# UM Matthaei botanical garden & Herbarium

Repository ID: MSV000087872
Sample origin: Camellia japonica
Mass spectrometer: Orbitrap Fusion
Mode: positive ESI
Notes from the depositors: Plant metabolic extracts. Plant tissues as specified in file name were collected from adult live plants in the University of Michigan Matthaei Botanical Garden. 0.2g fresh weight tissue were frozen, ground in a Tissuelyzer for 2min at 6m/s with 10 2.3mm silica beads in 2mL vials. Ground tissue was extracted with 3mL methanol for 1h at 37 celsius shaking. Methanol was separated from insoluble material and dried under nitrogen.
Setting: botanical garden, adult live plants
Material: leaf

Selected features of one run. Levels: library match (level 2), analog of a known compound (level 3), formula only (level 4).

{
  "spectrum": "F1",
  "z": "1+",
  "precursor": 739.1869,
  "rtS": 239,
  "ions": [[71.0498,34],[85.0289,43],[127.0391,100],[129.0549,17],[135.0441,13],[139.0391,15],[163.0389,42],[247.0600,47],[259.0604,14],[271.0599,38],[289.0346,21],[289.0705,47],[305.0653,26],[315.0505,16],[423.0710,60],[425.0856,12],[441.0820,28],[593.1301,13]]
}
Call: Ion C36H35O17+, likely [M+H]+ of C36H34O17; structure open. Class: Flavonoids.
Fragment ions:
71.0498: C4H7O+
85.0289: C4H5O2+
127.0391: C6H7O3+
129.0549: C6H9O3+
135.0441: C8H7O2+
139.0391: C7H7O3+
163.0389: C9H7O3+
247.0600: C13H11O5+
259.0604: C14H11O5+
271.0599: C15H11O5+
289.0346: C14H9O7+
289.0705: C15H13O6+
305.0653: C15H13O7+
315.0505: C16H11O7+
423.0710: C22H15O9+
425.0856: C22H17O9+
441.0820: C22H17O10+
593.1301: C30H25O13+
Chance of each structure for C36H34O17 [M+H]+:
9% CC1OC(OC2C(=O)c3c(O)cc(O)c(C4c5c(O)cc(O)cc5OC(c5ccc(O)c(O)c5)C4O)c3OC2c2ccc(O)c(O)c2)C(O)C(O)C1O (in silico)
4% CC1OC(OC2C(c3ccc(O)c(O)c3)Oc3cc(O)cc(O)c3C2c2c(O)cc(O)c3c2OC(c2ccc(O)c(O)c2)C(O)C3=O)C(O)C(O)C1O (in silico)
87% something else

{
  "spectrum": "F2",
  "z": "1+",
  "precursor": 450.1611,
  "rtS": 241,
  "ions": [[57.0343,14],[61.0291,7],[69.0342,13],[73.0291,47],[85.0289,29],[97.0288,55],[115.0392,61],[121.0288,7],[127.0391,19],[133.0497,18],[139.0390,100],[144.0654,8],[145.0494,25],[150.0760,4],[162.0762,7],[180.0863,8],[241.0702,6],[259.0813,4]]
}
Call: Ion C18H28NO12+, likely [M+NH4]+ of C18H24O12; structure open. Class: Organooxygen compounds.
Fragment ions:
57.0343: C3H5O+
61.0291: C2H5O2+
69.0342: C4H5O+
73.0291: C3H5O2+
85.0289: C4H5O2+
97.0288: C5H5O2+
115.0392: C5H7O3+
121.0288: C7H5O2+
127.0391: C6H7O3+
133.0497: C5H9O4+
139.0390: C7H7O3+
145.0494: C6H9O4+
150.0760: C5H12NO4+
162.0762: C6H12NO4+
180.0863: C6H14NO5+
241.0702: C11H13O6+
259.0813: C11H15O7+
Chance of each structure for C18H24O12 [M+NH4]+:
5% O=C(O)c1ccccc1OC1OC(COC2OCC(O)C(O)C2O)C(O)C(O)C1O (in silico)
4% O=C(O)c1ccc(OC2OC(COC3OCC(O)C(O)C3O)C(O)C(O)C2O)cc1 (in silico)
3% O=C(OC1OC(COC2OCC(O)C(O)C2O)C(O)C(O)C1O)c1ccc(O)cc1 (in silico)
3% O=C(OC1OC(COC2OCC(O)C(O)C2O)C(O)C(O)C1O)c1ccccc1O (in silico)
85% something else

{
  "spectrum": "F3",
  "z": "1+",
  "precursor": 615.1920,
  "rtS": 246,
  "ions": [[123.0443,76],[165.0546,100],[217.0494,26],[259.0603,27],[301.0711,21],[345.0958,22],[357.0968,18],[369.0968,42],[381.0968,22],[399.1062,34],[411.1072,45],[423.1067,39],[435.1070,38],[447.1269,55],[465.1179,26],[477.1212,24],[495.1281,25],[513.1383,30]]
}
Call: Ion C27H35O16+, likely [M+H]+ of C27H34O16; structure open.
Fragment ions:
123.0443: C7H7O2+
165.0546: C9H9O3+
217.0494: C12H9O4+
259.0603: C14H11O5+
301.0711: C16H13O6+
345.0958: C18H17O7+
357.0968: C19H17O7+
435.1070: C24H19O8+
465.1179: C25H21O9+
495.1281: C26H23O10+
513.1383: C26H25O11+
Chance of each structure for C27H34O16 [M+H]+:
13% O=C(CCc1ccc(O)c(O)c1)c1c(O)c(C2OC(CO)C(O)C(O)C2O)c(O)c(C2OC(CO)C(O)C(O)C2O)c1O (in silico)
10% OCC1OC(c2c(O)c3c(c(C4OC(CO)C(O)C(O)C4O)c2O)OC(c2ccc(O)c(O)c2)C(O)C3)C(O)C(O)C1O
77% something else

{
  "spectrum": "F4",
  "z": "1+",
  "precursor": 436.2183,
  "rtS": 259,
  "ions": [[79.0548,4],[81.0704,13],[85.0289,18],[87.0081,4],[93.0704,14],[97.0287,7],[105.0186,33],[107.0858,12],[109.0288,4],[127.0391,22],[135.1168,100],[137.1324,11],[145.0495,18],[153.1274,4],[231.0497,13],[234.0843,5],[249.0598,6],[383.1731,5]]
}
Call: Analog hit: 2-(hydroxymethyl)-6-[4-(hydroxymethyl)-1-propan-2-ylcyclohex-3-en-1-yl]oxyoxane-3,4,5-triol | CC(C)C1(OC2OC(CO)C(O)C(O)C2O)CC=C(CO)CC1 | [M+NH4]+ | delta +86.0004 | +C3H2O3. (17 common, 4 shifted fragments) Ion C19H34NO10+, neutral C19H30O10. The link is tentative.
Fragment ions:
79.0548: C6H7+
81.0704: C6H9+
85.0289: C4H5O2+
93.0704: C7H9+
97.0287: C5H5O2+
107.0858: C8H11+
109.0288: C6H5O2+
127.0391: C6H7O3+
135.1168: C10H15+
137.1324: C10H17+
145.0495: C6H9O4+
153.1274: C10H17O+
231.0497: C9H11O7+
249.0598: C9H13O8+

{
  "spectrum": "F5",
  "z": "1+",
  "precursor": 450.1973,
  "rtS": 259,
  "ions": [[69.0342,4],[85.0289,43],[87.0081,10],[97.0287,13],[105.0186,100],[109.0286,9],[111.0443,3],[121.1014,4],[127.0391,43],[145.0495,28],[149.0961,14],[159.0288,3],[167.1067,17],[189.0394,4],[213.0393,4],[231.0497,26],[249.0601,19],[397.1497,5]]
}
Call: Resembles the [M+NH4]+ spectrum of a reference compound (Cc1cc(OC2OC(COC(=O)CC(=O)O)C(O)C(O)C2O)c(C(C)C)cc1O, m/z 432.1864); the precursor differs by +H2O. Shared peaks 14, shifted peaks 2. Ion formula C19H32NO11+. The scaffold is a hypothesis.
Fragment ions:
69.0342: C4H5O+
85.0289: C4H5O2+
87.0081: C3H3O3+
97.0287: C5H5O2+
105.0186: C3H5O4+
109.0286: C6H5O2+
127.0391: C6H7O3+
145.0495: C6H9O4+
149.0961: C10H13O+
159.0288: C6H7O5+
167.1067: C10H15O2+
189.0394: C7H9O6+
213.0393: C9H9O6+
231.0497: C9H11O7+
249.0601: C9H13O8+

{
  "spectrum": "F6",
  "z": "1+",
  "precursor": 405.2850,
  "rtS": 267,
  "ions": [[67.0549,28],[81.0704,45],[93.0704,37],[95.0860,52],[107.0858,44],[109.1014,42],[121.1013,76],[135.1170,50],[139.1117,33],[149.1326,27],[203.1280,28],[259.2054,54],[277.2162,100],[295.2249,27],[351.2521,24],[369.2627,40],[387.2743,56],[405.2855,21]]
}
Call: The ion is C21H41O7+. Class: Fatty Acyls.
Fragment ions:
67.0549: C5H7+
81.0704: C6H9+
93.0704: C7H9+
95.0860: C7H11+
107.0858: C8H11+
109.1014: C8H13+
121.1013: C9H13+
135.1170: C10H15+
139.1117: C9H15O+
149.1326: C11H17+
203.1280: C10H19O4+
259.2054: C18H27O+
277.2162: C18H29O2+
351.2521: C21H35O4+
369.2627: C21H37O5+
387.2743: C21H39O6+
405.2855: C21H41O7+ precursor

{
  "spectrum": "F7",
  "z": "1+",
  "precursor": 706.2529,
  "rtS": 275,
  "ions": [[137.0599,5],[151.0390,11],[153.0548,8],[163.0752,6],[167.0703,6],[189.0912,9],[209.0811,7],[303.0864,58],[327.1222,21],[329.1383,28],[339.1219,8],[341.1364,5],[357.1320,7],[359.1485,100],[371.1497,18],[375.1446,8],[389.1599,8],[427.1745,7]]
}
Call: Unassigned.

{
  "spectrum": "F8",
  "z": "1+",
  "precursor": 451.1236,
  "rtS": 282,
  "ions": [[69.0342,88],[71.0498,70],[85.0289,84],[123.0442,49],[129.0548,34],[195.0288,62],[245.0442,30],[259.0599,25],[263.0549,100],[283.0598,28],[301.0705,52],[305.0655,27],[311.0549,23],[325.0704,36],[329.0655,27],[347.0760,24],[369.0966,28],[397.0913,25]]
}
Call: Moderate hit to Astilbin, CC1OC(OC2C(=O)c3c(O)cc(O)cc3OC2c2ccc(O)c(O)c2)C(O)C(O)C1O; C21H22O11 as [M+H]+. The formula is firmer than the structure. Belongs to Phenylpropanoids and polyketides / Flavonoids.
Fragment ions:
69.0342: C4H5O+
71.0498: C4H7O+
85.0289: C4H5O2+
123.0442: C7H7O2+
129.0548: C6H9O3+
195.0288: C9H7O5+
245.0442: C13H9O5+
259.0599: C14H11O5+
263.0549: C13H11O6+
283.0598: C16H11O5+
301.0705: C16H13O6+
325.0704: C18H13O6+
329.0655: C17H13O7+
369.0966: C20H17O7+

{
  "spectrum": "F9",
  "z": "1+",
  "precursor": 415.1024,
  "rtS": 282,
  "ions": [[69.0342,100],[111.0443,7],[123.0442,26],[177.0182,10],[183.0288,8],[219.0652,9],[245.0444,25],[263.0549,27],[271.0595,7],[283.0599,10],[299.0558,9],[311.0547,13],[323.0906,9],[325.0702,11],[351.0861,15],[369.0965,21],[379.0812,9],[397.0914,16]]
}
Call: The ion is C21H19O9+.
Fragment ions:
69.0342: C4H5O+
111.0443: C6H7O2+
123.0442: C7H7O2+
177.0182: C9H5O4+
183.0288: C8H7O5+
219.0652: C12H11O4+
245.0444: C13H9O5+
263.0549: C13H11O6+
271.0595: C15H11O5+
283.0599: C16H11O5+
299.0558: C16H11O6+
311.0547: C17H11O6+
323.0906: C19H15O5+
325.0702: C18H13O6+
351.0861: C20H15O6+
369.0965: C20H17O7+
379.0812: C21H15O7+
397.0914: C21H17O8+

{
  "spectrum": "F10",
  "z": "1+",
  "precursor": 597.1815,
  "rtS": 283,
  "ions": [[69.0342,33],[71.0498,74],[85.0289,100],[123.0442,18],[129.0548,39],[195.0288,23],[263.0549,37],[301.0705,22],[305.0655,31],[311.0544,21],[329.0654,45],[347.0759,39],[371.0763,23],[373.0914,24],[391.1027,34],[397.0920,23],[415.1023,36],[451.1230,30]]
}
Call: Ion C27H33O15+, likely [M+H]+ of C27H32O15; structure open. Class: Flavonoids.
Fragment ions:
69.0342: C4H5O+
71.0498: C4H7O+
85.0289: C4H5O2+
123.0442: C7H7O2+
129.0548: C6H9O3+
195.0288: C9H7O5+
263.0549: C13H11O6+
301.0705: C16H13O6+
305.0655: C15H13O7+
311.0544: C17H11O6+
329.0654: C17H13O7+
347.0759: C17H15O8+
371.0763: C19H15O8+
373.0914: C19H17O8+
391.1027: C19H19O9+
415.1023: C21H19O9+
451.1230: C21H23O11+

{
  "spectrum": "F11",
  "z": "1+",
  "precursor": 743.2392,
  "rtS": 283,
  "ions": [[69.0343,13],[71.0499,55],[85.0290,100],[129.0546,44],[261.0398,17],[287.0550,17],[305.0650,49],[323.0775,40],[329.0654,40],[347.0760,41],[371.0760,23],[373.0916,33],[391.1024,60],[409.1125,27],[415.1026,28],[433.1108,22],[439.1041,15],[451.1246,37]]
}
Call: Ion C33H43O19+, likely [M+H]+ of C33H42O19; structure open. Class: Flavonoids.
Fragment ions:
69.0343: C4H5O+
71.0499: C4H7O+
85.0290: C4H5O2+
129.0546: C6H9O3+
261.0398: C13H9O6+
287.0550: C15H11O6+
305.0650: C15H13O7+
323.0775: C15H15O8+
329.0654: C17H13O7+
347.0760: C17H15O8+
371.0760: C19H15O8+
373.0916: C19H17O8+
391.1024: C19H19O9+
409.1125: C19H21O10+
415.1026: C21H19O9+
451.1246: C21H23O11+

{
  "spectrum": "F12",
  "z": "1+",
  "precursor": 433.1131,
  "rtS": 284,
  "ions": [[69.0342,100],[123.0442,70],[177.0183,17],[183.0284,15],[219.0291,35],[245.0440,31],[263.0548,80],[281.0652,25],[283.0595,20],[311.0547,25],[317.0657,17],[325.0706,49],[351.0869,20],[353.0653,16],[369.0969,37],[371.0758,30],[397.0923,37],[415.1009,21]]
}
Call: The ion is C21H21O10+. Class: Flavonoids.
Fragment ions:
69.0342: C4H5O+
123.0442: C7H7O2+
177.0183: C9H5O4+
183.0284: C8H7O5+
219.0291: C11H7O5+
245.0440: C13H9O5+
263.0548: C13H11O6+
281.0652: C13H13O7+
283.0595: C16H11O5+
311.0547: C17H11O6+
317.0657: C16H13O7+
325.0706: C18H13O6+
351.0869: C20H15O6+
353.0653: C19H13O7+
369.0969: C20H17O7+
371.0758: C19H15O8+
397.0923: C21H17O8+

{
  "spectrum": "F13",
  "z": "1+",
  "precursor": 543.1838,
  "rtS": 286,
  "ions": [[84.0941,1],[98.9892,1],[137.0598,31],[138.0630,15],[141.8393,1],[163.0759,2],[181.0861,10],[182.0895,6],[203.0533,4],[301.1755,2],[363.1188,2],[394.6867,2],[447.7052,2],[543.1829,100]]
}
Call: Ion C26H32NaO11+, likely [M+Na]+ of C26H32O11; structure open.
Fragment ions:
137.0598: C8H9O2+
163.0759: C10H11O2+
181.0861: C10H13O3+
203.0533: C6H12NaO6+
543.1829: C26H32NaO11+ precursor
Chance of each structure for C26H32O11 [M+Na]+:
22% Matairesinoside, COc1cc(CC2COC(=O)C2Cc2ccc(OC3OC(CO)C(O)C(O)C3O)c(OC)c2)ccc1O
5% COc1cc(C2Oc3c(OC)cc(C=CCOC4OC(CO)C(O)C(O)C4O)cc3C2CO)ccc1O
4% Styraxlignolide d, COc1cc(CC2C(=O)OCC2Cc2ccc(OC3OC(CO)C(O)C(O)C3O)c(OC)c2)ccc1O
69% something else

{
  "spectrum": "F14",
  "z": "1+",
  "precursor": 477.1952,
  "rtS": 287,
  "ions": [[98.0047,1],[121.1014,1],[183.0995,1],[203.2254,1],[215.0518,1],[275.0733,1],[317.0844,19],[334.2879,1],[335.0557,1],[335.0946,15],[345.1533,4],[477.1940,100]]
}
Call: Ion C19H34NaO12+, likely [M+Na]+ of C19H34O12; structure open. Class: Fatty Acyls.
Fragment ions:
121.1014: C9H13+
183.0995: C8H16NaO3+
215.0518: C7H12NaO6+
275.0733: C9H16NaO8+
317.0844: C11H18NaO9+
335.0946: C11H20NaO10+
345.1533: C14H26NaO8+
477.1940: C19H34NaO12+ precursor

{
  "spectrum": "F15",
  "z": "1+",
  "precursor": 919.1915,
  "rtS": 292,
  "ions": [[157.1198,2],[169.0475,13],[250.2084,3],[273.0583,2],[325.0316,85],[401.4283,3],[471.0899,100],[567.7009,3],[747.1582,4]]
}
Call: The ion is C42H40NaO22+. Class: Flavonoids.
Fragment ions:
169.0475: C6H10NaO4+
325.0316: C15H10NaO7+
471.0899: C21H20NaO11+

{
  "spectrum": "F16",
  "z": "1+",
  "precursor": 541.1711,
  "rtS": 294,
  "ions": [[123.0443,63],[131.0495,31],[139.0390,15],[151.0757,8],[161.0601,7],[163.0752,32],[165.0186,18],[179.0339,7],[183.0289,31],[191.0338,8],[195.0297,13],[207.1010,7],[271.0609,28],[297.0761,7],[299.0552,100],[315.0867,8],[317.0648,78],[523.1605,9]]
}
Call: Tentative composition C28H29O11+.
Fragment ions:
123.0443: C7H7O2+
131.0495: C9H7O+
139.0390: C7H7O3+
151.0757: C9H11O2+
161.0601: C10H9O2+
163.0752: C10H11O2+
165.0186: C8H5O4+
179.0339: C9H7O4+
183.0289: C8H7O5+
191.0338: C10H7O4+
195.0297: C9H7O5+
207.1010: C12H15O3+
271.0609: C15H11O5+
297.0761: C17H13O5+
299.0552: C16H11O6+
315.0867: C17H15O6+
317.0648: C16H13O7+
523.1605: C28H27O10+

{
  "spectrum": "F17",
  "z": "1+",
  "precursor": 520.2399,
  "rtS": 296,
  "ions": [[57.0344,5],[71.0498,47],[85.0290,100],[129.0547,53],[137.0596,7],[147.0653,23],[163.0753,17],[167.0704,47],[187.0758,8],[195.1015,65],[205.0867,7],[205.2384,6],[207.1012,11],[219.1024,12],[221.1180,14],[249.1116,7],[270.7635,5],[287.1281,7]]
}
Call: Ion C23H38NO12+, likely [M+NH4]+ of C23H34O12; structure open. Class: Organooxygen compounds.
Fragment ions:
57.0344: C3H5O+
71.0498: C4H7O+
85.0290: C4H5O2+
129.0547: C6H9O3+
137.0596: C8H9O2+
147.0653: C6H11O4+
163.0753: C10H11O2+
167.0704: C9H11O3+
187.0758: C12H11O2+
195.1015: C11H15O3+
205.0867: C12H13O3+
207.1012: C12H15O3+
219.1024: C13H15O3+
221.1180: C13H17O3+
249.1116: C14H17O4+
Chance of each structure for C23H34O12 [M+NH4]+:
26% CC=Cc1cc(OC)c(OC2OC(COC3OC(C)C(O)C(O)C3O)C(O)C(O)C2O)c(OC)c1
74% something else

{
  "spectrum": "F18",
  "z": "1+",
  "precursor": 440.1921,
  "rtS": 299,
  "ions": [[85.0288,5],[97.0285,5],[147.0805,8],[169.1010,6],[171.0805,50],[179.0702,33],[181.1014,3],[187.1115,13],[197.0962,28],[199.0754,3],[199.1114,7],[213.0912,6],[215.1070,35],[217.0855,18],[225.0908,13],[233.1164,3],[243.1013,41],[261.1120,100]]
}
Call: Ion C21H30NO9+, likely [M+NH4]+ of C21H26O9; structure open.
Fragment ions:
85.0288: C4H5O2+
97.0285: C5H5O2+
147.0805: C10H11O+
169.1010: C13H13+
171.0805: C12H11O+
179.0702: C10H11O3+
187.1115: C13H15O+
197.0962: C14H13O+
199.1114: C14H15O+
213.0912: C14H13O2+
215.1070: C14H15O2+
217.0855: C13H13O3+
225.0908: C15H13O2+
243.1013: C15H15O3+
261.1120: C15H17O4+

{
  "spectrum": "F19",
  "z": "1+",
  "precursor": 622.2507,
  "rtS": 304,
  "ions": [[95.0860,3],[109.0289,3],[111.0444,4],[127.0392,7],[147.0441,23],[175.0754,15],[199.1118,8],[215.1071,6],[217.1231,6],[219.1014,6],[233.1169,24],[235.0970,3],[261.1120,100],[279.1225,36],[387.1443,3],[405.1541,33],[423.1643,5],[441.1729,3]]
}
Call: Ion C30H40NO13+, likely [M+NH4]+ of C30H36O13; structure open.
Fragment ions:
127.0392: C6H7O3+
147.0441: C9H7O2+
175.0754: C11H11O2+
199.1118: C14H15O+
215.1071: C14H15O2+
217.1231: C14H17O2+
219.1014: C13H15O3+
233.1169: C14H17O3+
261.1120: C15H17O4+
279.1225: C15H19O5+
405.1541: C21H25O8+
423.1643: C21H27O9+

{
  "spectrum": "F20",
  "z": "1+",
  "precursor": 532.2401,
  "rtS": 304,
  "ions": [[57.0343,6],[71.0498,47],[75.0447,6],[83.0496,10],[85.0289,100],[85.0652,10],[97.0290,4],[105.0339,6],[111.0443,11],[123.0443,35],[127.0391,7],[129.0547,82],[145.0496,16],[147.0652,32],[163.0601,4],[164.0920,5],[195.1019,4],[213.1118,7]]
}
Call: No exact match. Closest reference: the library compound, COC(=O)c1ccccc1OC1OC(CO)C(O)C(O)C1OC1OC(C)C(O)C(O)C1O ([M+NH4]+ 478.1919), shifted by +54.0470 (+C4H6). (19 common, 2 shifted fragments) Likely C24H34O12, observed as [M+NH4]+. The scaffold is a hypothesis.
Fragment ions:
57.0343: C3H5O+
71.0498: C4H7O+
75.0447: C3H7O2+
83.0496: C5H7O+
85.0289: C4H5O2+
97.0290: C5H5O2+
111.0443: C6H7O2+
127.0391: C6H7O3+
129.0547: C6H9O3+
145.0496: C6H9O4+
147.0652: C6H11O4+
163.0601: C6H11O5+
164.0920: C6H14NO4+
